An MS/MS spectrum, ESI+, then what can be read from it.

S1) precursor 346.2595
107.0497/100% C7H7O+
311.2218/32%
80.9485/29%
316.1310/27%
293.2126/26% C18H29O3+
332.1244/11%
95.0863/10% C7H11+
241.0861/9%
109.1014/7% C8H13+
90.9771/7%
Annotation: The ion is C18H36NO5+. This ion alone may not settle the call. Retention 20.2 min.

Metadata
Organism or sample type: Cyrtopodium glutiniferum
Acquired on: Q Exactive Plus
Preparation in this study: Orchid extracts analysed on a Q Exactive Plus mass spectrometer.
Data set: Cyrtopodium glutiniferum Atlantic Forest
